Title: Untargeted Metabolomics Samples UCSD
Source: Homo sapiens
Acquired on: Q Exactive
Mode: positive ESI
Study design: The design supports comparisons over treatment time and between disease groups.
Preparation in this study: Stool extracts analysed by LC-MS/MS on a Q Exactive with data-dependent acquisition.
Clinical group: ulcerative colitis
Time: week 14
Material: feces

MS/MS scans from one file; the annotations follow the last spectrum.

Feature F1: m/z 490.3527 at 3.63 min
86.0965	10	C5H12N+
91.8910	8
105.0700	8	C8H9+
107.0854	7	C8H11+
109.1013	8	C8H13+
121.1013	6	C9H13+
123.0807	20	C8H11O+
133.1013	10	C10H13+
135.0806	55	C9H11O+
136.0838	5
147.0805	42	C10H11O+
147.1170	6	C11H15+
148.0837	6
149.0961	29	C10H13O+
161.1324	34	C12H17+
253.1945	6	C19H25+
255.2106	36	C19H27+
256.2141	6
273.2213	100	C19H29O+
274.2245	20
278.1749	10	C16H24NO3+
383.2955	6	C26H39O2+ (loss of C3H9NO3)
395.2949	19	C27H39O2+ (loss of C2H9NO3)
396.2966	8
412.3212	65	C27H42NO2+ (loss of C2H6O3)
413.3242	19
443.3153	25	C28H43O4+ (loss of CH5NO)
444.3188	14
Feature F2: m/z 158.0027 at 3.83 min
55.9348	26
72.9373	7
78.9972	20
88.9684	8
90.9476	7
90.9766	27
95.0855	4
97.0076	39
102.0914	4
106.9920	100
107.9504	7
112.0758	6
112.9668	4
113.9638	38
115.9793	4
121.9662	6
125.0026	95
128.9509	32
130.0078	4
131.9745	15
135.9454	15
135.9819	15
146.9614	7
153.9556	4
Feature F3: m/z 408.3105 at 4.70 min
81.0700	6	C6H9+
95.0855	5	C7H11+
107.0857	6	C8H11+
109.1012	6	C8H13+
119.0856	4	C9H11+
121.1013	6	C9H13+
145.1014	40	C11H13+
146.1047	5
147.1171	7	C11H15+
149.1326	15	C11H17+
159.1172	5	C12H15+
199.1485	9	C15H19+
201.1641	7	C15H21+
213.1639	7	C16H21+ (loss of C8H21NO4)
215.1794	12	C16H23+ (loss of C8H19NO4)
245.1536	6
255.1747	5
309.2576	100	C23H33+ (loss of CH9NO4)
310.2610	28
319.2417	8
337.2526	26	C24H33O+ (loss of H9NO3)
338.2560	6
355.2631	68	C24H35O2+ (loss of 2 H2O + NH3)
356.2664	22
373.2736	71	C24H37O3+ (loss of H2O + NH3)
374.2770	20
391.2842	20	C24H39O4+ (loss of NH3)
392.2869	7
Feature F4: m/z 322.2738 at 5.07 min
62.0604	100	C2H8NO+
67.0545	10	C5H7+
69.0701	5	C5H9+
71.0858	8	C5H11+
81.0699	15	C6H9+
83.0858	5	C6H11+
85.1013	5	C6H13+
89.0597	11
93.0698	11	C7H9+
95.0855	17	C7H11+
107.0856	7	C8H11+
109.1012	12	C8H13+
121.1012	8	C9H13+
123.1167	4	C9H15+ (loss of C11H21NO2)
133.1013	5	C10H13+ (loss of C10H23NO2)
135.1168	8	C10H15+ (loss of C10H21NO2)
177.1641	4	C13H21+ (loss of C7H15NO2)
199.1698	15	C12H23O2+ (loss of C8H13N)
243.2105	8	C18H27+ (loss of C2H9NO2)
261.2214	7	C18H29O+ (loss of C2H7NO)
322.2730	34	precursor
Feature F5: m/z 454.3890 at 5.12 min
67.0545	6	C5H7+
69.0702	10	C5H9+
81.0701	10	C6H9+
83.0857	6	C6H11+
91.8915	7
95.0856	11	C7H11+
105.0699	5	C8H9+
109.1013	14	C8H13+
119.0857	6	C9H11+
123.1170	7	C9H15+
127.1119	5	C8H15O+
133.1012	5	C10H13+
135.1171	7	C10H15+
145.1012	6	C11H13+
147.1170	6	C11H15+
149.1325	7	C11H17+
155.0105	6
159.1168	5	C12H15+
161.1323	5	C12H17+
163.1481	5	C12H19+
227.1797	10	C17H23+
253.1950	12
255.2103	12
365.3202	8	C27H41+ (loss of H11NO4)
383.3307	100	C27H43O+ (loss of H9NO3)
384.3338	26
401.3412	37	C27H45O2+ (loss of 2 H2O + NH3)
402.3456	8
Feature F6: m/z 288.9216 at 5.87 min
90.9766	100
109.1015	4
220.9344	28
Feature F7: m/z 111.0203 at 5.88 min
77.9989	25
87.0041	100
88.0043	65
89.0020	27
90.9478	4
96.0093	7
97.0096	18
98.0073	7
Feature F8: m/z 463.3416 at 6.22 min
53.0015	5	C3HO+
57.0705	5	C4H9+
67.0546	9	C5H7+
72.9130	6
81.0701	6	C6H9+
90.9767	13
95.0856	8	C7H11+
105.0696	6	C8H9+
109.1015	11	C8H13+
118.0598	5
133.1016	8	C10H13+
165.0910	100	C10H13O2+
166.0949	8
182.9220	6
206.9865	7
326.3624	6
397.2704	6
415.0281	6
Feature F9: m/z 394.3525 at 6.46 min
57.0703	5	C4H9+
89.0597	92
90.0630	4
90.9766	5
107.0703	8	C4H11O3+
133.0861	51
151.0964	5	C6H15O4+
177.1125	6
195.1230	100	C8H19O5+ (loss of C13H29N)
196.1264	10
Feature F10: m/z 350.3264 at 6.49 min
57.0705	7	C4H9+
69.0702	8	C5H9+
71.0859	7	C5H11+
81.0701	7	C6H9+
83.0858	5	C6H11+
85.1013	5	C6H13+
89.0597	78
90.9767	13
95.0857	9	C7H11+
97.1014	4	C7H13+
109.1015	9	C8H13+
133.0863	10
151.0966	100	C6H15O4+ (loss of C13H29N)
152.1002	9
Feature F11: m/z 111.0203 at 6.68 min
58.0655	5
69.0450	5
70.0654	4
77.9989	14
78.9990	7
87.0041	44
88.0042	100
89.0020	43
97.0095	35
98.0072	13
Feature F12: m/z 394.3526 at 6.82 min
89.0597	83
90.9766	17
91.8902	8
107.0703	9	C4H11O3+
133.0862	38
151.0964	7	C6H15O4+
158.9641	7
177.1119	8
184.8888	4
195.1230	100	C8H19O5+ (loss of C13H29N)
196.1262	7
394.3473	8
Feature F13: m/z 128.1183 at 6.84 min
58.0655	7	C3H8N+ (loss of C3H6N2)
59.0608	32	C2H7N2+ (loss of C4H7N)
60.0448	23
70.0654	49	C4H8N+ (loss of C2H6N2)
71.0494	5
83.0605	9	C4H7N2+ (loss of C2H7N)
84.0809	5	C5H10N+ (loss of CH4N2)
85.0761	26	C4H9N2+ (loss of C2H5N)
86.0064	5
86.0601	11
87.0917	4	C4H11N2+ (loss of C2H3N)
88.0756	5
100.0868	4	C4H10N3+ (loss of C2H4)
111.0917	100	C6H11N2+ (loss of NH3)
112.0951	8
128.1185	9	precursor
Feature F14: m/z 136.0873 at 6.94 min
55.0296	5	C2H3N2+ (loss of C5H7N)
55.0422	11
56.0500	4	C3H6N+ (loss of C4H4N2)
68.0498	26	C4H6N+ (loss of C3H4N2)
69.0452	9	C3H5N2+ (loss of C4H5N)
75.9691	3
79.0544	4	C6H7+ (loss of CH3N3)
81.0701	5	C6H9+ (loss of CHN3)
91.0542	7
91.8897	9
91.8924	8
93.0448	8	C5H5N2+ (loss of C2H5N)
94.0526	7	C5H6N2+•
95.0603	53	C5H7N2+ (loss of C2H3N)
95.0730	8
96.0556	23	C4H6N3+ (loss of C3H4)
96.0682	23
97.0399	12
97.0762	5	C5H9N2+ (loss of C2HN)
107.9099	5
109.0761	33	C6H9N2+ (loss of HCN)
110.0715	14	C5H8N3+ (loss of C2H2)
110.0795	4
110.0894	4
111.0554	49
136.0872	100	precursor
Feature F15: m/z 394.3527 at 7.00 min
57.0704	6	C4H9+
71.0857	6	C5H11+
86.0964	7
89.0597	83
90.9766	20
107.0701	8	C4H11O3+
133.0860	48
149.1325	5	C11H17+
151.0963	5	C6H15O4+
158.9641	5
177.1123	7
184.8888	5
193.8772	6
195.1231	100	C8H19O5+ (loss of C13H29N)
196.1268	6
320.0760	5
Feature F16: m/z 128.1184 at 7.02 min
58.0655	5	C3H8N+ (loss of C3H6N2)
59.0608	19	C2H7N2+ (loss of C4H7N)
60.0448	16
70.0654	46	C4H8N+ (loss of C2H6N2)
83.0604	9	C4H7N2+ (loss of C2H7N)
85.0761	36	C4H9N2+ (loss of C2H5N)
86.0601	5
111.0918	100	C6H11N2+ (loss of NH3)
112.0950	7
128.1184	14	precursor
Feature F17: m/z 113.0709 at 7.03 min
54.0343	13	C3H4N+ (loss of C2H5NO)
56.0499	7	C3H6N+ (loss of C2H3NO)
58.0656	12	C3H8N+ (loss of C2HNO)
68.0497	5	C4H6N+ (loss of CH3NO)
69.0450	38	C3H5N2+ (loss of C2H4O)
70.0654	38	C4H8N+ (loss of HNCO)
71.0606	18	C3H7N2+ (loss of C2H2O)
72.0810	10
73.0763	4
83.0605	93	C4H7N2+ (loss of CH2O)
84.0638	6
85.0761	11	C4H9N2+ (loss of CO)
89.0019	19
90.0007	7
95.0604	32	C5H7N2+ (loss of H2O)
96.0807	20
97.0760	10
98.0073	5
113.0710	100	precursor
Feature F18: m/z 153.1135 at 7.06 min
58.0655	4	C3H8N+ (loss of C4H5N3)
68.0497	6	C4H6N+ (loss of C3H7N3)
70.0654	22	C4H8N+ (loss of C3H5N3)
71.0606	8	C3H7N2+ (loss of C4H6N2)
72.0809	5	C4H10N+ (loss of C3H3N3)
83.0604	4	C4H7N2+ (loss of C3H6N2)
85.0761	12	C4H9N2+ (loss of C3H4N2)
89.0020	12
95.0603	20	C5H7N2+ (loss of C2H6N2)
97.0761	5	C5H9N2+ (loss of C2H4N2)
109.0761	7	C6H9N2+ (loss of CH4N2)
110.0713	19	C5H8N3+ (loss of C2H5N)
111.0791	17
111.0918	30	C6H11N2+ (loss of CH2N2)
112.0870	100	C5H10N3+ (loss of C2H3N)
113.0903	4
113.1074	6	C6H13N2+ (loss of CN2)
113.9637	4
126.1028	4	C6H12N3+ (loss of HCN)
136.0871	21	C7H10N3+ (loss of NH3)
153.1135	72	precursor
Feature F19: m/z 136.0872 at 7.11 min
54.0343	7	C3H4N+ (loss of C4H6N2)
55.0295	7	C2H3N2+ (loss of C5H7N)
55.0422	11
56.0499	7	C3H6N+ (loss of C4H4N2)
68.0497	20	C4H6N+ (loss of C3H4N2)
69.0449	7	C3H5N2+ (loss of C4H5N)
70.0290	6
81.0448	5	C4H5N2+ (loss of C3H5N)
83.0605	7	C4H7N2+ (loss of C3H3N)
91.0542	4
93.0447	10	C5H5N2+ (loss of C2H5N)
94.0525	8	C5H6N2+•
94.0651	4	C6H8N+ (loss of CH2N2)
95.0604	50	C5H7N2+ (loss of C2H3N)
95.0729	7
96.0556	23	C4H6N3+ (loss of C3H4)
96.0637	7
96.0681	17
97.0397	5
97.0634	4
97.0761	4	C5H9N2+ (loss of C2HN)
108.0684	8	C6H8N2+•
109.0761	28	C6H9N2+ (loss of HCN)
110.0712	12	C5H8N3+ (loss of C2H2)
111.0554	28
121.0762	5
134.0715	9
136.0872	100	precursor
Feature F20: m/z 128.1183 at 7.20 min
58.0655	4	C3H8N+ (loss of C3H6N2)
59.0608	30	C2H7N2+ (loss of C4H7N)
60.0448	19
70.0654	52	C4H8N+ (loss of C2H6N2)
83.0604	11	C4H7N2+ (loss of C2H7N)
85.0761	38	C4H9N2+ (loss of C2H5N)
86.0601	5
111.0917	100	C6H11N2+ (loss of NH3)
112.0951	6
128.1183	14	precursor
Feature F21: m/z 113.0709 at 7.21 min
54.0343	15	C3H4N+ (loss of C2H5NO)
56.0499	7	C3H6N+ (loss of C2H3NO)
58.0656	10	C3H8N+ (loss of C2HNO)
68.0498	6	C4H6N+ (loss of CH3NO)
69.0450	23	C3H5N2+ (loss of C2H4O)
70.0654	34	C4H8N+ (loss of HNCO)
71.0606	18	C3H7N2+ (loss of C2H2O)
72.0810	7
83.0604	100	C4H7N2+ (loss of CH2O)
84.0638	4
85.0761	11	C4H9N2+ (loss of CO)
89.0019	8
95.0603	25	C5H7N2+ (loss of H2O)
96.0807	20
97.0760	11
113.0710	66	precursor
Feature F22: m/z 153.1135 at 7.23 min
59.0608	4	C2H7N2+ (loss of C5H6N2)
68.0498	7	C4H6N+ (loss of C3H7N3)
70.0654	24	C4H8N+ (loss of C3H5N3)
71.0606	11	C3H7N2+ (loss of C4H6N2)
72.0810	6	C4H10N+ (loss of C3H3N3)
83.0604	4	C4H7N2+ (loss of C3H6N2)
85.0761	13	C4H9N2+ (loss of C3H4N2)
89.0018	4
95.0603	23	C5H7N2+ (loss of C2H6N2)
97.0761	5	C5H9N2+ (loss of C2H4N2)
109.0760	6	C6H9N2+ (loss of CH4N2)
110.0714	27	C5H8N3+ (loss of C2H5N)
111.0792	19
111.0917	40	C6H11N2+ (loss of CH2N2)
112.0870	100	C5H10N3+ (loss of C2H3N)
113.0903	5
113.1074	5	C6H13N2+ (loss of CN2)
114.1028	4	C5H12N3+ (loss of C2HN)
136.0872	24	C7H10N3+ (loss of NH3)
153.1135	57	precursor

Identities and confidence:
F1 (490.3527): The ion is C29H48NO5+. Likely class: Steroids and steroid derivatives.
F2 (158.0027): Unknown.
F3 (408.3105): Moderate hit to 12-Ketolithocholic acid, CC(CCC(=O)O)C1CCC2C3CCC4CC(O)CCC4(C)C3CC(=O)C12C; C24H38O4 as [M+NH4]+. The formula is firmer than the structure.
F4 (322.2738): [M+H]+ of NAE 18:3, C20H35NO2 (rule-based lipid annotation). Double-bond position and branching are not determined.
F5 (454.3890): [M+NH4]+ of C27H48O4: 5beta-cholestane-3alpha,7alpha,12alpha,26-tetrol, CC(CO)CCCC(C)C1CCC2C3C(O)CC4CC(O)CCC4(C)C3CC(O)C12C, or an isomer much like it.
Candidates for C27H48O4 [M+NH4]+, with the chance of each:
  5beta-cholestane-3alpha,7alpha,12alpha,26-tetrol, CC(CO)CCCC(C)C1CCC2C3C(O)CC4CC(O)CCC4(C)C3CC(O)C12C 41%
  5beta-Cholestane-3alpha,7alpha,12alpha,23-tetrol, CC(C)CC(O)CC(C)C1CCC2C3C(O)CC4CC(O)CCC4(C)C3CC(O)C12C 5%
  Cholestane-3,7,12,25-tetrol, CC(CCCC(C)(C)O)C1CCC2C3C(O)CC4CC(O)CCC4(C)C3CC(O)C12C 4%
  5alpha-Cholestane-3alpha,7alpha,16alpha,26-tetrol, CC(CO)CCCC(C)C1C(O)CC2C3C(O)CC4CC(O)CCC4(C)C3CCC21C 4%
  5beta-cholestane-3alpha,7alpha,12alpha,24-tetrol, CC(C)C(O)CCC(C)C1CCC2C3C(O)CC4CC(O)CCC4(C)C3CC(O)C12C 3%
  not listed 43%
F6 (288.9216): Unassigned.
F7 (111.0203): Unknown.
F8 (463.3416): The ion is C28H47O5+.
Candidates, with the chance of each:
  ecraprost, CCCCCC(O)C=CC1C(CCCCCCC(=O)OCCCC)=C(OC(=O)CCC)CC1O as [M+H-H2O]+ 9%
  Dolichosterone, C=C(C(C)C)C(O)C(O)C(C)C1CCC2C3CC(=O)C4CC(O)C(O)CC4(C)C3CCC12C as [M+H]+ 3%
  not listed 88%
F9 (394.3525): Ion C21H48NO5+, likely [M+NH4]+ of C21H44O5; structure open. (p = 0.98).
Candidates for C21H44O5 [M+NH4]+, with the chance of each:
  2-[2-[2-(2-tridecoxyethoxy)ethoxy]ethoxy]ethanol, CCCCCCCCCCCCCOCCOCCOCCOCCO 13%
  2-[2-[2-(2-tridecan-7-yloxyethoxy)ethoxy]ethoxy]ethanol, CCCCCCC(CCCCCC)OCCOCCOCCOCCO 6%
  CCCCCCCCCCCC(C)OCCOCCOCCOCCO (in silico) 4%
  not listed 77%
F10 (350.3264): Ion C19H44NO4+, likely [M+NH4]+ of C19H40O4; structure open.
Candidates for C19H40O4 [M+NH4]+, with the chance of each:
  2-[2-(2-tridecoxyethoxy)ethoxy]ethanol, CCCCCCCCCCCCCOCCOCCOCCO 50%
  2-[2-(2-tridecan-2-yloxyethoxy)ethoxy]ethanol, CCCCCCCCCCCC(C)OCCOCCOCCO 9%
  not listed 41%
F11 (111.0203): Unassigned.
F12 (394.3526): Ion C21H48NO5+, likely [M+NH4]+ of C21H44O5; structure open.
Candidates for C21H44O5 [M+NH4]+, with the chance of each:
  2-[2-[2-(2-tridecoxyethoxy)ethoxy]ethoxy]ethanol, CCCCCCCCCCCCCOCCOCCOCCOCCO 13%
  2-[2-[2-(2-tridecan-7-yloxyethoxy)ethoxy]ethoxy]ethanol, CCCCCCC(CCCCCC)OCCOCCOCCOCCO 6%
  CCCCCCCCCCCC(C)OCCOCCOCCOCCO (in silico) 4%
  not listed 77%
F13 (128.1183): The ion is C6H14N3+.
Candidates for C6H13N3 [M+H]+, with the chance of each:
  2-(2-methyl-4,5-dihydroimidazol-1-yl)ethanamine, CC1=NCCN1CCN 10%
  not listed 90%
F14 (136.0873): The ion is C7H10N3+. (p = 0.94)
F15 (394.3527): Ion C21H48NO5+, likely [M+NH4]+ of C21H44O5; structure open.
Candidates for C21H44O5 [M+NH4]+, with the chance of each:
  2-[2-[2-(2-tridecoxyethoxy)ethoxy]ethoxy]ethanol, CCCCCCCCCCCCCOCCOCCOCCOCCO 13%
  2-[2-[2-(2-tridecan-7-yloxyethoxy)ethoxy]ethoxy]ethanol, CCCCCCC(CCCCCC)OCCOCCOCCOCCO 6%
  CCCCCCCCCCCC(C)OCCOCCOCCOCCO (in silico) 4%
  not listed 77%
F16 (128.1184): The ion is C6H14N3+. (p = 1.00).
Candidates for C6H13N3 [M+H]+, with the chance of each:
  2-(2-methyl-4,5-dihydroimidazol-1-yl)ethanamine, CC1=NCCN1CCN 10%
  not listed 90%
F17 (113.0709): Ion C5H9N2O+, likely [M+H]+ of C5H8N2O; structure open.
F18 (153.1135): The ion is C7H13N4+.
F19 (136.0872): The ion is C7H10N3+.
F20 (128.1183): The ion is C6H14N3+. (p = 1.00).
Candidates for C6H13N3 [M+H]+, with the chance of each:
  2-(2-methyl-4,5-dihydroimidazol-1-yl)ethanamine, CC1=NCCN1CCN 10%
  not listed 90%
F21 (113.0709): Ion C5H9N2O+, likely [M+H]+ of C5H8N2O; structure open. (p = 0.77)
F22 (153.1135): The ion is C7H13N4+.
